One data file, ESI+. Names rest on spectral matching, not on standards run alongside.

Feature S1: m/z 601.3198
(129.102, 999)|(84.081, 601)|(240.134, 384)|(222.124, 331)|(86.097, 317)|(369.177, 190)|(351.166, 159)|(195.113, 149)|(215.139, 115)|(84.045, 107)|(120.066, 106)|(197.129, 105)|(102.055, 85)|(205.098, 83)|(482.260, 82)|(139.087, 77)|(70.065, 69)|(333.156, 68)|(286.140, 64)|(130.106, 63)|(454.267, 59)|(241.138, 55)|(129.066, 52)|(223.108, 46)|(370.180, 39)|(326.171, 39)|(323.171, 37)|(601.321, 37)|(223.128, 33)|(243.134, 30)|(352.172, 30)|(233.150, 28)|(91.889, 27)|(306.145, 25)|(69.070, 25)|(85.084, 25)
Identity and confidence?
C26H45N6O10+; most likely C26H44N6O10 as [M+H]+. No structure assigned. Class: Polypeptides. Confidence 0.91. RT 1.0 min.
Peaks:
  70.065 C4H8N+
  84.045 C4H6NO+
  84.081 C5H10N+
  86.097 C5H12N+
  102.055 C4H8NO2+
  120.066 C4H10NO3+
  129.066 C5H9N2O2+
  129.102 C6H13N2O+
  139.087 C7H11N2O+
  195.113 C10H15N2O2+
  197.129 C10H17N2O2+
  205.098 C11H13N2O2+
  215.139 C10H19N2O3+
  222.124 C11H16N3O2+
  223.108 C11H15N2O3+
  240.134 C11H18N3O3+
  286.140 C12H20N3O5+
  482.260 C22H36N5O7+
  601.321 precursor
Possible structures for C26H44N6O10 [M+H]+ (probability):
  CCC(C)C(NC(=O)C(CCC(=O)O)NC(=O)C(CCCCN)NC(=O)C1CCC(=O)N1)C(=O)NC(C(=O)O)C(C)O (in silico), p=12%
  other, p=88%

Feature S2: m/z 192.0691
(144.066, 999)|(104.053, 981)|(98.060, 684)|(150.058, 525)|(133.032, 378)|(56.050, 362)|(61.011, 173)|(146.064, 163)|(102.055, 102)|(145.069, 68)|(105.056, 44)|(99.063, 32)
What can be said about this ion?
Putatively N-acetyl-dl-methionine (C7H13NO3S, [M+H]+): CSCCC(NC(C)=O)C(=O)O Alternative with the same formula: CCCC(=O)NC(CS)C(=O)O. Compound class: Organic acids and derivatives > Carboxylic acids and derivatives. RT 1.1 min.
Peaks:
  56.050 C3H6N+
  61.011 C2H5S+
  98.060 C5H8NO+ loss of C2H6O2S
  102.055 C4H8NO2+ loss of C3H6OS
  104.053 C4H10NS+ loss of C3H4O3
  133.032 C5H9O2S+ loss of C2H5NO
  144.066 C6H10NO3+ loss of CH4S
  146.064 C6H12NOS+ loss of CH2O2
  150.058 C5H12NO2S+ loss of C2H2O

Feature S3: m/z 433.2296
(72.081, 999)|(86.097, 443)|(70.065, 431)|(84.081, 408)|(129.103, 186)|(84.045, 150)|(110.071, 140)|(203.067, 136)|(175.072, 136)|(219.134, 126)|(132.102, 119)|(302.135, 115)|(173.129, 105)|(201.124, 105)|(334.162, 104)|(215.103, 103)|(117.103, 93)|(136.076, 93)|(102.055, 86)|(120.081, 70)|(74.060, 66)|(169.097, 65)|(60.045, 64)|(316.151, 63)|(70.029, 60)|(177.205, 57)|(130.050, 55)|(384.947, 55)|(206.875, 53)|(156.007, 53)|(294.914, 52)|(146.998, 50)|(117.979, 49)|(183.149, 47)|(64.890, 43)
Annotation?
C18H33N4O8+; most likely C18H32N4O8 as [M+H]+. No structure assigned. Class: Polypeptides. Confidence 0.96. RT 1.5 min.
Peaks:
  60.045 C2H6NO+
  70.029 C3H4NO+
  70.065 C4H8N+
  72.081 C4H10N+
  74.060 C3H8NO+
  84.045 C4H6NO+
  84.081 C5H10N+
  86.097 C5H12N+
  102.055 C4H8NO2+
  110.071 C5H8N3+
  117.103 C5H13N2O+
  120.081 C8H10N+
  129.103 C6H13N2O+
  130.050 C5H8NO3+
  132.102 C6H14NO2+
  136.076 C8H10NO+
  169.097 C8H13N2O2+
  173.129 C8H17N2O2+
  175.072 C6H11N2O4+
  183.149 C10H19N2O+
  201.124 C9H17N2O3+
  203.067 C7H11N2O5+
  215.103 C9H15N2O4+
  219.134 C9H19N2O4+
  302.135 C12H20N3O6+
  316.151 C13H22N3O6+
  334.162 C13H24N3O7+ loss of C5H9NO

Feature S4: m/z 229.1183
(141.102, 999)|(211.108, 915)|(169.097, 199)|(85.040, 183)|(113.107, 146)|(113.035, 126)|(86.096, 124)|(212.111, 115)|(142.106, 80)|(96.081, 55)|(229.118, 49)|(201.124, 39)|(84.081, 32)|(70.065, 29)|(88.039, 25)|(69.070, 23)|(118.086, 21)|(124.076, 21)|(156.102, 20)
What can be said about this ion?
C10H17N2O4+; most likely C10H16N2O4 as [M+H]+. No structure assigned. Class: Carboxylic acids and derivatives. Confidence 0.97. RT 1.4 min.
Peaks:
  85.040 C3H5N2O+
  86.096 C5H12N+
  96.081 C6H10N+
  113.035 C4H5N2O2+
  113.107 C6H13N2+
  141.102 C7H13N2O+ loss of C3H4O3
  169.097 C8H13N2O2+ loss of C2H4O2
  211.108 C10H15N2O3+ loss of H2O
  229.118 precursor
Possible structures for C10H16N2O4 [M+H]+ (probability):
  CC(C)CC1NC(=O)C(CC(=O)O)NC1=O, p=17%
  2-(5-butan-2-yl-3,6-dioxopiperazin-2-yl)acetic acid, CCC(C)C1NC(=O)C(CC(=O)O)NC1=O (in silico), p=4%
  other, p=79%

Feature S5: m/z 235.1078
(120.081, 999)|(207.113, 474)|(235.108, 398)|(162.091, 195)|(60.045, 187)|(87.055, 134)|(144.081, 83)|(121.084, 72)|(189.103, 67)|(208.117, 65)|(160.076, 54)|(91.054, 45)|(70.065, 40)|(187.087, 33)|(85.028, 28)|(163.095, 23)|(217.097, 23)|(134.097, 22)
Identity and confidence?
The ion is C12H15N2O3+. Confidence 1.00. RT 1.1 min.
Peaks:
  60.045 C2H6NO+
  87.055 C3H7N2O+
  91.054 C7H7+
  120.081 C8H10N+
  144.081 C10H10N+ loss of C2H5NO3
  160.076 C10H10NO+ loss of C2H5NO2
  162.091 C10H12NO+ loss of C2H3NO2
  189.103 C11H13N2O+ loss of CH2O2
  207.113 C11H15N2O2+ loss of CO
  235.108 precursor

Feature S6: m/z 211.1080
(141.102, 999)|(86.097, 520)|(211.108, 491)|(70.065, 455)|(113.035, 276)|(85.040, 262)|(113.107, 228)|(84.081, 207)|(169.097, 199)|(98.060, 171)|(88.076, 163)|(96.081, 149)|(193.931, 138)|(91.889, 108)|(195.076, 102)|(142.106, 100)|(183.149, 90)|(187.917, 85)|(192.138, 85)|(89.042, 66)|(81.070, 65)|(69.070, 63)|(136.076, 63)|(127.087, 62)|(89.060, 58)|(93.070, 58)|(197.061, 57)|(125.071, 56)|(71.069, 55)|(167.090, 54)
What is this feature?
The ion is C10H15N2O3+. Confidence 0.99. RT 1.4 min.
Peaks:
  69.070 C5H9+
  70.065 C4H8N+
  81.070 C6H9+
  84.081 C5H10N+
  85.040 C3H5N2O+
  86.097 C5H12N+
  88.076 C4H10NO+
  89.060 C4H9O2+
  93.070 C7H9+
  96.081 C6H10N+
  98.060 C5H8NO+
  113.035 C4H5N2O2+ loss of C6H10O
  113.107 C6H13N2+ loss of C4H2O3
  125.071 C6H9N2O+ loss of C4H6O2
  127.087 C6H11N2O+ loss of C4H4O2
  136.076 C8H10NO+ loss of C2H5NO2
  141.102 C7H13N2O+ loss of C3H2O2
  169.097 C8H13N2O2+ loss of C2H2O
  195.076 C9H11N2O3+ loss of CH4
  211.108 precursor

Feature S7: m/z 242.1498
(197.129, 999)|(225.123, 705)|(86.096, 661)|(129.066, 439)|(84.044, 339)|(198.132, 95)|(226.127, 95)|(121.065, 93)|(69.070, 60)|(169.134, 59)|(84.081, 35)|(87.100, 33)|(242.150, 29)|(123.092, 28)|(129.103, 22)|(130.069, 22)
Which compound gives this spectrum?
The ion is C11H20N3O3+. Class: Carboxylic acids and derivatives. Confidence 1.00. RT 1.1 min.
Peaks:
  69.070 C5H9+
  84.044 C4H6NO+
  86.096 C5H12N+
  121.065 C8H9O+
  129.066 C5H9N2O2+
  169.134 C9H17N2O+ loss of C2H3NO2
  197.129 C10H17N2O2+ loss of CH3NO
  225.123 C11H17N2O3+ loss of NH3
  242.150 precursor

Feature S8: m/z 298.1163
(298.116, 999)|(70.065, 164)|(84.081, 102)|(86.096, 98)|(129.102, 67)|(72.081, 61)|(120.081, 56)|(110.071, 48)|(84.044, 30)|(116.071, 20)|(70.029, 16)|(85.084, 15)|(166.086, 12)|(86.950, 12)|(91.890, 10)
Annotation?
The ion is C14H17N3NaO3+. Class: Carboxylic acids and derivatives. This ion alone may not settle the call. Confidence 0.98. RT 1.3 min.
Peaks:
  70.029 C3H4NO+
  70.065 C4H8N+
  72.081 C4H10N+
  84.044 C4H6NO+
  84.081 C5H10N+
  86.096 C5H12N+
  110.071 C5H8N3+
  116.071 C5H10NO2+
  120.081 C8H10N+
  129.102 C6H13N2O+
  166.086 C9H12NO2+
  298.116 precursor

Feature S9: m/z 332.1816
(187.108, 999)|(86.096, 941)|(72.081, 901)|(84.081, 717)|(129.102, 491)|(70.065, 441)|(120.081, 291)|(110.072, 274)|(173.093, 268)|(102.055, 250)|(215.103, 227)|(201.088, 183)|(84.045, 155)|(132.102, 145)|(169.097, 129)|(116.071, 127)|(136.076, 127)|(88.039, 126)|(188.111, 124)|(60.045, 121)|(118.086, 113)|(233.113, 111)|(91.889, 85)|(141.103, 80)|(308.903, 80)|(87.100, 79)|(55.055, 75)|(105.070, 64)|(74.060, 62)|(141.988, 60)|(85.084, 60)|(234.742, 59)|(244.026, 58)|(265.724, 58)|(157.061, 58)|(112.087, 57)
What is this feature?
C14H26N3O6+; most likely C14H25N3O6 as [M+H]+. No structure assigned. Confidence 0.98. RT 1.2 min.
Peaks:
  55.055 C4H7+
  60.045 C2H6NO+
  70.065 C4H8N+
  72.081 C4H10N+
  74.060 C3H8NO+
  84.045 C4H6NO+
  84.081 C5H10N+
  86.096 C5H12N+
  88.039 C3H6NO2+
  102.055 C4H8NO2+
  105.070 C8H9+
  110.072 C5H8N3+
  112.087 C5H10N3+
  116.071 C5H10NO2+
  118.086 C5H12NO2+
  120.081 C8H10N+
  129.102 C6H13N2O+
  132.102 C6H14NO2+
  136.076 C8H10NO+
  141.103 C7H13N2O+
  141.988 C3N3O4+
  157.061 C6H9N2O3+
  169.097 C8H13N2O2+
  173.093 C7H13N2O3+
  187.108 C8H15N2O3+
  201.088 C8H13N2O4+
  215.103 C9H15N2O4+
  233.113 C9H17N2O5+ loss of C5H9NO

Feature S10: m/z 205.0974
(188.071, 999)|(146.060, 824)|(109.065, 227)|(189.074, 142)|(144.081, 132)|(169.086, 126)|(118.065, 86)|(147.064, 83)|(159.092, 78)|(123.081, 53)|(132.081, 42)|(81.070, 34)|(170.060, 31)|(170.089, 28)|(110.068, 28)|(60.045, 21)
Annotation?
Tentative: Tryptophan (C11H12N2O2, [M+H]+), NC(Cc1c[nH]c2ccccc12)C(=O)O, or a close isomer. Alternative with the same formula: O=C(O)CNCc1c[nH]c2ccccc12. (Organoheterocyclic compounds > Indoles and derivatives). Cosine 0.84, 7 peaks. RT 1.2 min.
Peaks:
  118.065 C8H8N+ loss of C3H5NO2
  132.081 C9H10N+ loss of C2H3NO2
  144.081 C10H10N+ loss of CH3NO2
  146.060 C9H8NO+ loss of C2H5NO
  159.092 C10H11N2+ loss of CH2O2
  170.060 C11H8NO+ loss of H2O + NH3
  188.071 C11H10NO2+ loss of NH3

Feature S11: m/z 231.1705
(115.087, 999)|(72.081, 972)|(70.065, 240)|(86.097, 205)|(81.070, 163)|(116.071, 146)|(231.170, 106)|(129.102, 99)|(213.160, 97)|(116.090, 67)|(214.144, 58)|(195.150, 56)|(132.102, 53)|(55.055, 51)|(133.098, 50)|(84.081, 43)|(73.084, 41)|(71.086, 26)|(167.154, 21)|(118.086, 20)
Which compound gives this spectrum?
C11H23N2O3+; most likely C11H22N2O3 as [M+H]+. No structure assigned. Confidence 0.98. RT 1.1 min.
Peaks:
  55.055 C4H7+
  70.065 C4H8N+
  72.081 C4H10N+
  81.070 C6H9+
  84.081 C5H10N+
  86.097 C5H12N+
  115.087 C5H11N2O+
  116.071 C5H10NO2+
  129.102 C6H13N2O+
  132.102 C6H14NO2+ loss of C5H9NO
  133.098 C5H13N2O2+ loss of C6H10O
  195.150 C11H19N2O+ loss of 2 H2O
  213.160 C11H21N2O2+ loss of H2O
  214.144 C11H20NO3+ loss of NH3
  231.170 precursor
Possible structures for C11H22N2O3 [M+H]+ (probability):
  Ornithine-C6:0, CCCCCC(=O)NC(CCCN)C(=O)O, p=16%
  CC(C)CCC(=O)NC(CCCN)C(=O)O (in silico), p=11%
  other, p=73%

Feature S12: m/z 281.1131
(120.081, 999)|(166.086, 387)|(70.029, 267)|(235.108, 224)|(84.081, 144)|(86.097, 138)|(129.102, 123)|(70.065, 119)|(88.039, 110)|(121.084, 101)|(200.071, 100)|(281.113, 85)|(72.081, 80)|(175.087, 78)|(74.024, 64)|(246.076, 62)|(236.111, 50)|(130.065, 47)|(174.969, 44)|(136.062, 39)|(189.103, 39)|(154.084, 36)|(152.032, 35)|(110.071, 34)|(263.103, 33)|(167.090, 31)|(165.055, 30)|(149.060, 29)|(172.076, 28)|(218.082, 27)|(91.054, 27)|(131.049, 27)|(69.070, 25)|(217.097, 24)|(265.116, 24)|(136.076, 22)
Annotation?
Formula C13H16N2O5, ion [M+H]+. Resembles Asp-Phe (NC(CC(=O)O)C(=O)NC(Cc1ccccc1)C(=O)O) but not peak for peak; possibly an isomer. Belongs to Carboxylic acids and derivatives. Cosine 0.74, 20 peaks. RT 1.1 min.
Peaks:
  70.029 C3H4NO+
  88.039 C3H6NO2+
  91.054 C7H7+
  120.081 C8H10N+
  130.065 C9H8N+
  131.049 C9H7O+
  149.060 C9H9O2+
  166.086 C9H12NO2+
  172.076 C11H10NO+
  175.087 C10H11N2O+
  189.103 C11H13N2O+ loss of C2H4O4
  200.071 C12H10NO2+ loss of CH7NO3
  217.097 C12H13N2O2+ loss of CH2O2 + H2O
  218.082 C12H12NO3+ loss of CH5NO2
  235.108 C12H15N2O3+ loss of CH2O2
  246.076 C13H12NO4+ loss of H2O + NH3
  263.103 C13H15N2O4+ loss of H2O
  281.113 precursor

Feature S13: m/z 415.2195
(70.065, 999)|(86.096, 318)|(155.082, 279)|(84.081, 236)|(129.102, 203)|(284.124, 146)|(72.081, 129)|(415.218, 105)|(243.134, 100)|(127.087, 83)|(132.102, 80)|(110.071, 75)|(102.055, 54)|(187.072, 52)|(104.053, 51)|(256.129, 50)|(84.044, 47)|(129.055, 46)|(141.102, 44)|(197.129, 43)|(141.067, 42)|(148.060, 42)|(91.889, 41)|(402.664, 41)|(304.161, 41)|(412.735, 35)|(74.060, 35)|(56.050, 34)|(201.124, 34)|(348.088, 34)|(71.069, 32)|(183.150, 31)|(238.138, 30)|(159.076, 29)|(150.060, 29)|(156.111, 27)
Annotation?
C18H31N4O7+; most likely C18H30N4O7 as [M+H]+. No structure assigned. Confidence 0.95. RT 1.5 min.
Peaks:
  70.065 C4H8N+
  72.081 C4H10N+
  84.044 C4H6NO+
  84.081 C5H10N+
  86.096 C5H12N+
  102.055 C4H8NO2+
  110.071 C5H8N3+
  127.087 C6H11N2O+
  129.055 C6H9O3+
  129.102 C6H13N2O+
  132.102 C6H14NO2+
  141.067 C6H9N2O2+
  141.102 C7H13N2O+
  148.060 C5H10NO4+
  155.082 C7H11N2O2+
  187.072 C7H11N2O4+
  197.129 C10H17N2O2+
  243.134 C11H19N2O4+
  256.129 C11H18N3O4+
  284.124 C12H18N3O5+
  415.218 precursor
Possible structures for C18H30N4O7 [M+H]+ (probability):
  CCC(C)C(NC(=O)C(CCC(=O)O)NC(=O)CNC(=O)C1CCCN1)C(=O)O (in silico), p=10%
  CC(C)CC(NC(=O)C(CCC(=O)O)NC(=O)CNC(=O)C1CCCN1)C(=O)O (in silico), p=9%
  other, p=81%

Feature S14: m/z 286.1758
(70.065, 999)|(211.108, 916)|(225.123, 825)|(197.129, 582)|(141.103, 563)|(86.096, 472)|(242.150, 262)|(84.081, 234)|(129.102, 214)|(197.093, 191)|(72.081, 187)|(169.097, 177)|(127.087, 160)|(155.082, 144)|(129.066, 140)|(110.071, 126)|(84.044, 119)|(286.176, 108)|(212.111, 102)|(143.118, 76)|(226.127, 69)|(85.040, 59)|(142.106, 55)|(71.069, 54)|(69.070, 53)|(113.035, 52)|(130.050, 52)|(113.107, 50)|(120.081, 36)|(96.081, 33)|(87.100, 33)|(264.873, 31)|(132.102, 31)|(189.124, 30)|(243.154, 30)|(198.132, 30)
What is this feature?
C13H24N3O4+; most likely C13H23N3O4 as [M+H]+. No structure assigned. Confidence 0.92. RT 1.1 min.
Peaks:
  69.070 C5H9+
  70.065 C4H8N+
  72.081 C4H10N+
  84.044 C4H6NO+
  84.081 C5H10N+
  85.040 C3H5N2O+
  86.096 C5H12N+
  110.071 C5H8N3+
  113.035 C4H5N2O2+
  113.107 C6H13N2+
  127.087 C6H11N2O+
  129.066 C5H9N2O2+
  129.102 C6H13N2O+
  130.050 C5H8NO3+
  141.103 C7H13N2O+
  143.118 C7H15N2O+
  155.082 C7H11N2O2+
  169.097 C8H13N2O2+
  197.093 C9H13N2O3+ loss of C4H11NO
  197.129 C10H17N2O2+ loss of C3H7NO2
  211.108 C10H15N2O3+ loss of C3H9NO
  225.123 C11H17N2O3+ loss of C2H7NO
  242.150 C11H20N3O3+ loss of C2H4O
  286.176 precursor

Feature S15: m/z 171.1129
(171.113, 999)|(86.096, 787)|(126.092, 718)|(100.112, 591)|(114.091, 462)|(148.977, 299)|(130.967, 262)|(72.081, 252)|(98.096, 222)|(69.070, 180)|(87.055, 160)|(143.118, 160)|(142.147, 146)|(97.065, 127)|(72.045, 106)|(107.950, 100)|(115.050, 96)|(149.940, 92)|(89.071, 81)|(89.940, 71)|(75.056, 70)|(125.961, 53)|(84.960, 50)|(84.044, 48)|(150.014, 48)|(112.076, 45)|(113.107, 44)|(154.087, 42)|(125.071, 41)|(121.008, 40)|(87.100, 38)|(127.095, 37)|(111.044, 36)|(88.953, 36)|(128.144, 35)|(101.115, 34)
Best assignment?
C8H15N2O2+; most likely C8H14N2O2 as [M+H]+. No structure assigned. Confidence 0.97. RT 1.1 min.
Peaks:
  69.070 C5H9+
  72.045 C3H6NO+ loss of C5H9NO
  72.081 C4H10N+ loss of C4H5NO2
  75.056 C2H7N2O+ loss of C6H8O
  84.044 C4H6NO+ loss of C4H9NO
  86.096 C5H12N+ loss of C3H3NO2
  87.055 C3H7N2O+ loss of C5H8O
  89.071 C3H9N2O+ loss of C5H6O
  97.065 C6H9O+ loss of C2H6N2O
  98.096 C6H12N+ loss of C2H3NO2
  100.112 C6H14N+ loss of C2HNO2
  111.044 C6H7O2+ loss of C2H8N2
  112.076 C6H10NO+ loss of C2H5NO
  113.107 C6H13N2+ loss of C2H2O2
  114.091 C6H12NO+ loss of C2H3NO
  115.050 C4H7N2O2+ loss of C4H8
  125.071 C6H9N2O+ loss of C2H6O
  126.092 C7H12NO+ loss of CH3NO
  143.118 C7H15N2O+ loss of CO
  154.087 C8H12NO2+ loss of NH3
  171.113 precursor
Possible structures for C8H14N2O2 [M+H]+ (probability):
  3-(2-methylpropyl)piperazine-2,5-dione, CC(C)CC1NC(=O)CNC1=O, p=7%
  CCC(C)C1NC(=O)CNC1=O, p=3%
  other, p=90%

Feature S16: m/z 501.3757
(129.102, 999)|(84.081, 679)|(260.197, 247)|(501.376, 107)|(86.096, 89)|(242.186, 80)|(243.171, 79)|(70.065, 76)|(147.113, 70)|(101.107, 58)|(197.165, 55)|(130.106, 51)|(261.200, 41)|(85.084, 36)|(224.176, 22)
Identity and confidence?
The ion is C24H49N6O5+. Class: Polypeptides. Confidence 0.96. RT 1.0 min.
Peaks:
  70.065 C4H8N+
  84.081 C5H10N+
  86.096 C5H12N+
  101.107 C5H13N2+
  129.102 C6H13N2O+
  147.113 C6H15N2O2+
  197.165 C11H21N2O+
  242.186 C12H24N3O2+
  243.171 C12H23N2O3+
  260.197 C12H26N3O3+
  501.376 precursor

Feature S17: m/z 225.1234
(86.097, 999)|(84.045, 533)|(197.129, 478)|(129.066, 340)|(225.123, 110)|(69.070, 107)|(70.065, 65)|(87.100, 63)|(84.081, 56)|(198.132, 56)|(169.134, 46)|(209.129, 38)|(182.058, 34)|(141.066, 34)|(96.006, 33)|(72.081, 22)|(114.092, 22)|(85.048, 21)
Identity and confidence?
The ion is C11H17N2O3+. Confidence 1.00. RT 1.1 min.
Peaks:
  69.070 C5H9+
  70.065 C4H8N+
  84.045 C4H6NO+
  84.081 C5H10N+
  86.097 C5H12N+
  129.066 C5H9N2O2+ loss of C6H8O
  169.134 C9H17N2O+ loss of C2O2
  197.129 C10H17N2O2+ loss of CO
  225.123 precursor
Possible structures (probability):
  Pyroglutamylleucine, CC(C)CC(NC(=O)C1CCC(=O)N1)C(=O)O as [M+H-H2O]+, p=14%
  CC(C)CC1NC(=O)C(CCC(=O)O)NC1=O as [M+H-H2O]+, p=13%
  CC(C)CC1NC(=O)C2CC(=O)CN2C1=O as [M+H]+ (in silico), p=3%
  other, p=70%

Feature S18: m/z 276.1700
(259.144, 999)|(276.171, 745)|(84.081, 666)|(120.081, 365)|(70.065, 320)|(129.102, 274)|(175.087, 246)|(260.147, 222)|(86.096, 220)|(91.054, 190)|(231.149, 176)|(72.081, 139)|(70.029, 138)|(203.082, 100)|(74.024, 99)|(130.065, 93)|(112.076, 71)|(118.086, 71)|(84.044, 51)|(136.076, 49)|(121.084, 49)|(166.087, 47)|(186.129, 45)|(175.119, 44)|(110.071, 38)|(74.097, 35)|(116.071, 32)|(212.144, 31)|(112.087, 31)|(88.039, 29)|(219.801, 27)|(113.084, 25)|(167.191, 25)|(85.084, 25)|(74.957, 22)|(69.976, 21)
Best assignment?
The ion is C15H22N3O2+. Class: Carboxylic acids and derivatives. Confidence 1.00. RT 1.0 min.
Peaks:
  70.029 C3H4NO+
  70.065 C4H8N+
  72.081 C4H10N+
  74.024 C2H4NO2+
  84.044 C4H6NO+
  84.081 C5H10N+
  86.096 C5H12N+
  91.054 C7H7+
  112.076 C6H10NO+
  118.086 C5H12NO2+
  120.081 C8H10N+
  129.102 C6H13N2O+
  130.065 C9H8N+
  136.076 C8H10NO+
  166.087 C9H12NO2+
  175.087 C10H11N2O+
  186.129 C13H16N+ loss of C2H6N2O2
  203.082 C11H11N2O2+ loss of C4H11N
  231.149 C14H19N2O+ loss of CH3NO
  259.144 C15H19N2O2+ loss of NH3
  276.171 precursor
Possible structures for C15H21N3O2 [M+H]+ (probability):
  3-(4-aminobutyl)-6-benzylpiperazine-2,5-dione, NCCCCC1NC(=O)C(Cc2ccccc2)NC1=O, p=41%
  other, p=59%

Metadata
Species: Clostridium sordelli
MS platform: Q Exactive
Preparation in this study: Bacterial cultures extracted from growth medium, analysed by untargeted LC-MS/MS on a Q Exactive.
Material: bacterial culture
Treatment: bile acids added
Strain: G001950115 | Paraclostridium sordellii A032
Time: 72 h
Study: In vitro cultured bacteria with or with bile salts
Tags: Bile acids, Mono-culture
